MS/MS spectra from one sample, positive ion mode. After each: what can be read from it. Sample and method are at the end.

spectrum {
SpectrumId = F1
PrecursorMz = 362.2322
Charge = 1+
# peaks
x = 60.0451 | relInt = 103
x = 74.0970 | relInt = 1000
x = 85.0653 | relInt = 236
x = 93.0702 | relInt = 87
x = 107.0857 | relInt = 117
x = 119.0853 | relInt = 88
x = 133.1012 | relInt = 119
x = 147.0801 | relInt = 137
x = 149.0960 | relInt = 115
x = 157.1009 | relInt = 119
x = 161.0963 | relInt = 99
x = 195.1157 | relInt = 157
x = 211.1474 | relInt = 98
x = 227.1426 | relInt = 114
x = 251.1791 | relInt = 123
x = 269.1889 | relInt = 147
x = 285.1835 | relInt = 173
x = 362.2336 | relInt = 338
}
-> Ion formula C21H32NO4+; adduct and structure open. (p = 0.97). Retention 139 s.
Peak assignments: m/z 60.0451 C2H6NO+; m/z 74.0970 C4H12N+; m/z 85.0653 C5H9O+; m/z 93.0702 C7H9+; m/z 107.0857 C8H11+; m/z 119.0853 C9H11+; m/z 161.0963 C11H13O+; m/z 227.1426 C16H19O+ loss of C5H13NO3; m/z 251.1791 C19H23+ loss of C2H9NO4; m/z 362.2336 C21H32NO4+ precursor

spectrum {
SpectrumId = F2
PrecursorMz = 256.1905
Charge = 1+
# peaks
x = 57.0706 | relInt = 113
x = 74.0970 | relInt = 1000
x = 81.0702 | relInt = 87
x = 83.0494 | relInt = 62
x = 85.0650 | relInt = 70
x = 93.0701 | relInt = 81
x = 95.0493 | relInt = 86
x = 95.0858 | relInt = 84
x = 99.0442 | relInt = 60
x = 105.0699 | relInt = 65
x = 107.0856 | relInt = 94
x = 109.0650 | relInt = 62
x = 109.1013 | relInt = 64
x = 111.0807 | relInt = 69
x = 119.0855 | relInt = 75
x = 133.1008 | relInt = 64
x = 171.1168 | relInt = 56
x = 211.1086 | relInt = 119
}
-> Ion formula C14H26NO3+; adduct and structure open. (p = 1.00). Retention 138 s.
Peak assignments: m/z 57.0706 C4H9+ loss of C10H17NO3; m/z 81.0702 C6H9+ loss of C8H17NO3; m/z 83.0494 C5H7O+ loss of C9H19NO2; m/z 85.0650 C5H9O+ loss of C9H17NO2; m/z 93.0701 C7H9+ loss of C7H17NO3; m/z 95.0493 C6H7O+ loss of C8H19NO2; m/z 95.0858 C7H11+ loss of C7H15NO3; m/z 99.0442 C5H7O2+ loss of C9H19NO; m/z 105.0699 C8H9+ loss of C6H17NO3; m/z 107.0856 C8H11+ loss of C6H15NO3; m/z 109.0650 C7H9O+ loss of C7H17NO2; m/z 109.1013 C8H13+ loss of C6H13NO3; m/z 111.0807 C7H11O+ loss of C7H15NO2; m/z 119.0855 C9H11+ loss of C5H15NO3

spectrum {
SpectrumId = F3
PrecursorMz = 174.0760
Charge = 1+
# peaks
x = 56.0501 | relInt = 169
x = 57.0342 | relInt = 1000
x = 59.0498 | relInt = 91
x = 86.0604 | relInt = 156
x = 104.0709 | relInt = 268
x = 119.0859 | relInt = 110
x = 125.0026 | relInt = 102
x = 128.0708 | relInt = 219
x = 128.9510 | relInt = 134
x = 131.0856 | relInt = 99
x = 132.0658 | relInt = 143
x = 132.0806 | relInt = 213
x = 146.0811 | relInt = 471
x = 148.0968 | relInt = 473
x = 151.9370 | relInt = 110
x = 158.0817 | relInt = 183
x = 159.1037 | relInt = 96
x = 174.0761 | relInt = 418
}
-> Ion formula C7H12NO4+; adduct and structure open. (p = 0.98). Retention 141 s.
Peak assignments: m/z 56.0501 C3H6N+ loss of C4H6O4; m/z 57.0342 C3H5O+ loss of C4H7NO3; m/z 59.0498 C3H7O+ loss of C4H5NO3; m/z 86.0604 C4H8NO+ loss of C3H4O3; m/z 104.0709 C4H10NO2+ loss of C3H2O2; m/z 128.0708 C6H10NO2+ loss of CH2O2; m/z 132.0658 C5H10NO3+ loss of C2H2O; m/z 146.0811 C6H12NO3+ loss of CO; m/z 174.0761 C7H12NO4+ precursor

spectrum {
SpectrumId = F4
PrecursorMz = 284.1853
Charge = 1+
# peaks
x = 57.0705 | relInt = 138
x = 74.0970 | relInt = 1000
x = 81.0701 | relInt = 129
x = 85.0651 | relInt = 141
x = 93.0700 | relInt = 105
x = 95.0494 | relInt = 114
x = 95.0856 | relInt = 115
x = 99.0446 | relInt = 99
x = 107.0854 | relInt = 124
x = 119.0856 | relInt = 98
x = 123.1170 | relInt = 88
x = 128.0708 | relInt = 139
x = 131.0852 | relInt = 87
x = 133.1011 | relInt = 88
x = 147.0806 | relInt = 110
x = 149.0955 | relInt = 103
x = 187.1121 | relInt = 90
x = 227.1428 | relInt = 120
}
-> Ion formula C15H26NO4+; adduct and structure open. (p = 1.00). Retention 137 s.
Peak assignments: m/z 57.0705 C4H9+; m/z 81.0701 C6H9+; m/z 85.0651 C5H9O+ loss of C10H17NO3; m/z 93.0700 C7H9+ loss of C8H17NO4; m/z 95.0494 C6H7O+ loss of C9H19NO3; m/z 95.0856 C7H11+ loss of C8H15NO4; m/z 99.0446 C5H7O2+ loss of C10H19NO2; m/z 107.0854 C8H11+ loss of C7H15NO4; m/z 119.0856 C9H11+ loss of C6H15NO4; m/z 187.1121 C13H15O+ loss of C2H11NO3

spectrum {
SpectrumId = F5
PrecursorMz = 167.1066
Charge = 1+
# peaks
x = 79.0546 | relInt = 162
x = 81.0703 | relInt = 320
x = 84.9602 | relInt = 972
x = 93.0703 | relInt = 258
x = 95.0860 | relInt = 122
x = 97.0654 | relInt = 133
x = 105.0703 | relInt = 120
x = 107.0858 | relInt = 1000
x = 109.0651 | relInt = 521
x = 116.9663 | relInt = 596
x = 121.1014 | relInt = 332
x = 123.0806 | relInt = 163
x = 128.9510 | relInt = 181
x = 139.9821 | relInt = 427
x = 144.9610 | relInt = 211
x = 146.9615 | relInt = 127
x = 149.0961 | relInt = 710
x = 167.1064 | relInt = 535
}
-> C10H15O2+; most likely C10H14O2 as [M+H]+. No structure assigned. (p = 0.96). Retention 141 s.
Peak assignments: m/z 79.0546 C6H7+ loss of C4H8O2; m/z 81.0703 C6H9+ loss of C4H6O2; m/z 93.0703 C7H9+ loss of C3H6O2; m/z 95.0860 C7H11+ loss of C3H4O2; m/z 97.0654 C6H9O+ loss of C4H6O; m/z 105.0703 C8H9+ loss of C2H6O2; m/z 107.0858 C8H11+ loss of C2H4O2; m/z 109.0651 C7H9O+ loss of C3H6O; m/z 123.0806 C8H11O+ loss of C2H4O; m/z 167.1064 C10H15O2+ precursor

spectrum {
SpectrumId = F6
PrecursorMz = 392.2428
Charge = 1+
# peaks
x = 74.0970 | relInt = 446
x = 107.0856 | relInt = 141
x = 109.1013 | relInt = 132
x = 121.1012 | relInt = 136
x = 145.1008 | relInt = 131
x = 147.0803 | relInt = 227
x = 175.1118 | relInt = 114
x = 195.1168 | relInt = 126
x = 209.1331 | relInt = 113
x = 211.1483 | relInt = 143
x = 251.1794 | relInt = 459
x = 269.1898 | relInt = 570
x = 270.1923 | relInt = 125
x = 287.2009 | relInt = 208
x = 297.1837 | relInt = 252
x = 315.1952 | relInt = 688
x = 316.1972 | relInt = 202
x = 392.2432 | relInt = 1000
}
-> Ion formula C22H34NO5+; adduct and structure open. Class: Prenol lipids. (p = 1.00). Retention 138 s.
Peak assignments: m/z 107.0856 C8H11+; m/z 109.1013 C8H13+; m/z 175.1118 C12H15O+; m/z 195.1168 C15H15+ loss of C7H19NO5; m/z 209.1331 C16H17+ loss of C6H17NO5; m/z 211.1483 C16H19+ loss of C6H15NO5; m/z 251.1794 C19H23+ loss of C3H11NO5; m/z 269.1898 C19H25O+ loss of C3H9NO4; m/z 287.2009 C19H27O2+ loss of C3H7NO3; m/z 315.1952 C20H27O3+ loss of C2H7NO2; m/z 392.2432 C22H34NO5+ precursor

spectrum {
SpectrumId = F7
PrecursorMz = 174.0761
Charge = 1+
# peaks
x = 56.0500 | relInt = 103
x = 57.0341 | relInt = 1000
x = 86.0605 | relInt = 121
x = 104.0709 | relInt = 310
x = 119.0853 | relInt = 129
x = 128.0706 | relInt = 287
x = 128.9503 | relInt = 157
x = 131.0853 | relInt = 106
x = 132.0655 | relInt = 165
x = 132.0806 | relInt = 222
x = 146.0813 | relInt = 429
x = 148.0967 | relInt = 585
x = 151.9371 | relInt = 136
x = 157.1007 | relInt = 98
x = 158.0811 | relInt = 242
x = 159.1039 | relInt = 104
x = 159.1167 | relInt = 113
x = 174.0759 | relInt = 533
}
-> Ion formula C7H12NO4+; adduct and structure open. (p = 0.98). Retention 136 s.
Peak assignments: m/z 56.0500 C3H6N+ loss of C4H6O4; m/z 57.0341 C3H5O+ loss of C4H7NO3; m/z 86.0605 C4H8NO+ loss of C3H4O3; m/z 104.0709 C4H10NO2+ loss of C3H2O2; m/z 128.0706 C6H10NO2+ loss of CH2O2; m/z 132.0655 C5H10NO3+ loss of C2H2O; m/z 146.0813 C6H12NO3+ loss of CO; m/z 174.0759 C7H12NO4+ precursor

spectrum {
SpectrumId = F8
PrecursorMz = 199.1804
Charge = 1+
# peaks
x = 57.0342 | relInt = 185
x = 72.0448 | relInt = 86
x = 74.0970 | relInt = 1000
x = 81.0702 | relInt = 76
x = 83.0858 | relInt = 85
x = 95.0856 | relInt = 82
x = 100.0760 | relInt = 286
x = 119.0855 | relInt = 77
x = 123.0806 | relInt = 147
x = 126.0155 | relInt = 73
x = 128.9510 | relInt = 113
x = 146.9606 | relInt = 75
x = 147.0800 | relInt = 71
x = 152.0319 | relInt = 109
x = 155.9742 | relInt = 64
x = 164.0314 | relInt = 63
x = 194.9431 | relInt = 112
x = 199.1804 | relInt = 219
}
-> C11H23N2O+; most likely C11H22N2O as [M+H]+. No structure assigned. (p = 0.92). Retention 141 s.
Ranked candidates for C11H22N2O [M+H]+: 0.45 3-cyclohexyl-1,1-diethylurea, CCN(CC)C(=O)NC1CCCCC1; 0.55 not listed
Peak assignments: m/z 57.0342 C3H5O+ loss of C8H18N2; m/z 72.0448 C3H6NO+ loss of C8H17N; m/z 74.0970 C4H12N+ loss of C7H11NO; m/z 81.0702 C6H9+ loss of C5H14N2O; m/z 83.0858 C6H11+ loss of C5H12N2O; m/z 95.0856 C7H11+ loss of C4H12N2O; m/z 100.0760 C5H10NO+ loss of C6H13N; m/z 199.1804 C11H23N2O+ precursor

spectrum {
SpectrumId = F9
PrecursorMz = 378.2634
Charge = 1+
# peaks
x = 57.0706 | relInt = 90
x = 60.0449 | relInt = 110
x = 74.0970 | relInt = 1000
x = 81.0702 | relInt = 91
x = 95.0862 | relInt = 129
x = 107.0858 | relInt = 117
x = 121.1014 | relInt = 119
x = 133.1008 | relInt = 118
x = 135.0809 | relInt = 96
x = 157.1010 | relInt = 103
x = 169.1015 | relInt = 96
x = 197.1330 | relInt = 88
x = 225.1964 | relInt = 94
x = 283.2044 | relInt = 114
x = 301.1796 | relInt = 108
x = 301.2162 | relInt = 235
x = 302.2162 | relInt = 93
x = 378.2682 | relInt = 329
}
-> Ion formula C22H36NO4+; adduct and structure open. (p = 1.00). Retention 140 s.
Peak assignments: m/z 57.0706 C4H9+; m/z 81.0702 C6H9+; m/z 95.0862 C7H11+; m/z 107.0858 C8H11+; m/z 135.0809 C9H11O+; m/z 169.1015 C13H13+; m/z 197.1330 C15H17+ loss of C7H19NO4; m/z 301.1796 C19H25O3+ loss of C3H11NO; m/z 301.2162 C20H29O2+ loss of C2H7NO2; m/z 378.2682 C22H36NO4+ precursor

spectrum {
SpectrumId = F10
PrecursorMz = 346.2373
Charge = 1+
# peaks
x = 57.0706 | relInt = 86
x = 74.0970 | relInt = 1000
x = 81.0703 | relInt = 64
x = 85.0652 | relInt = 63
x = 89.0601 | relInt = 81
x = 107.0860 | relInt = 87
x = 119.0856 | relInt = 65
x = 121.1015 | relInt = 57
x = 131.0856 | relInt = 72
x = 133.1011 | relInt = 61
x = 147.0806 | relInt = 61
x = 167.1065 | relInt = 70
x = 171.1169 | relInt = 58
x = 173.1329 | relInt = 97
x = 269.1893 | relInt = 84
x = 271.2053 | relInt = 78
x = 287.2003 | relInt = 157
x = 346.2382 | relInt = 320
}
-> Ion formula C21H32NO3+; adduct and structure open. (p = 0.99). Retention 145 s.
Peak assignments: m/z 57.0706 C4H9+; m/z 74.0970 C4H12N+; m/z 81.0703 C6H9+; m/z 85.0652 C5H9O+; m/z 107.0860 C8H11+; m/z 119.0856 C9H11+; m/z 167.1065 C10H15O2+ loss of C11H17NO; m/z 271.2053 C19H27O+ loss of C2H5NO2; m/z 287.2003 C19H27O2+ loss of C2H5NO; m/z 346.2382 C21H32NO3+ precursor

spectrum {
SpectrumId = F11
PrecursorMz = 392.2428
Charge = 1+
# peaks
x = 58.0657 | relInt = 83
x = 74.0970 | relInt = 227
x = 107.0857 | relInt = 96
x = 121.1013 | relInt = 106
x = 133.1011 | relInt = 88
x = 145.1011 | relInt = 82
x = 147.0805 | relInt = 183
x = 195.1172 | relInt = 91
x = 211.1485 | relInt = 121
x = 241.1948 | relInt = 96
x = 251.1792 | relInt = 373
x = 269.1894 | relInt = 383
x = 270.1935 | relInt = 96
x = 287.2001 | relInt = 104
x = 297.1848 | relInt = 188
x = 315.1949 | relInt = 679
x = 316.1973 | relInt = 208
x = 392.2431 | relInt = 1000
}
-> Ion formula C22H34NO5+; adduct and structure open. Class: Prenol lipids. (p = 1.00). Retention 144 s.
Peak assignments: m/z 107.0857 C8H11+; m/z 195.1172 C15H15+ loss of C7H19NO5; m/z 211.1485 C16H19+ loss of C6H15NO5; m/z 241.1948 C18H25+ loss of C4H9NO5; m/z 251.1792 C19H23+ loss of C3H11NO5; m/z 269.1894 C19H25O+ loss of C3H9NO4; m/z 287.2001 C19H27O2+ loss of C3H7NO3; m/z 297.1848 C20H25O2+ loss of C2H9NO3; m/z 315.1949 C20H27O3+ loss of C2H7NO2; m/z 392.2431 C22H34NO5+ precursor

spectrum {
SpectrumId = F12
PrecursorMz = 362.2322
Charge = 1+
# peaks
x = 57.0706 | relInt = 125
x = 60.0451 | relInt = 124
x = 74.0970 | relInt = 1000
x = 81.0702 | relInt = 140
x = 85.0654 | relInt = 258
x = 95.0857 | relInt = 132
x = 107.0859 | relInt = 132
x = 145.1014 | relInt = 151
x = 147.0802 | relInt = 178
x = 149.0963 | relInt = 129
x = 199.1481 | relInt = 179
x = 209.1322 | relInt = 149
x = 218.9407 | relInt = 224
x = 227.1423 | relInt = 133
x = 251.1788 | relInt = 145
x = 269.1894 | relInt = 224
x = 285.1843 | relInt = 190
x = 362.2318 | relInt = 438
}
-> Ion formula C21H32NO4+; adduct and structure open. (p = 0.97). Retention 145 s.
Peak assignments: m/z 57.0706 C4H9+; m/z 60.0451 C2H6NO+; m/z 74.0970 C4H12N+; m/z 81.0702 C6H9+; m/z 85.0654 C5H9O+; m/z 95.0857 C7H11+; m/z 107.0859 C8H11+; m/z 199.1481 C15H19+ loss of C6H13NO4; m/z 251.1788 C19H23+ loss of C2H9NO4; m/z 269.1894 C19H25O+ loss of C2H7NO3; m/z 285.1843 C19H25O2+ loss of C2H7NO2; m/z 362.2318 C21H32NO4+ precursor

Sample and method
Source given for the study: environmental samples
Instrument: Q Exactive HF
Preparation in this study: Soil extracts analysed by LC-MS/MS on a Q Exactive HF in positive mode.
Setting: forest
Material: forest soil
Method: positive mode LC-MS/MS, Q Exactive HF
Study: Tuebingen Forest Soil Meta-Metabolome
Tags: Soil, Meta-Metabolome
Repository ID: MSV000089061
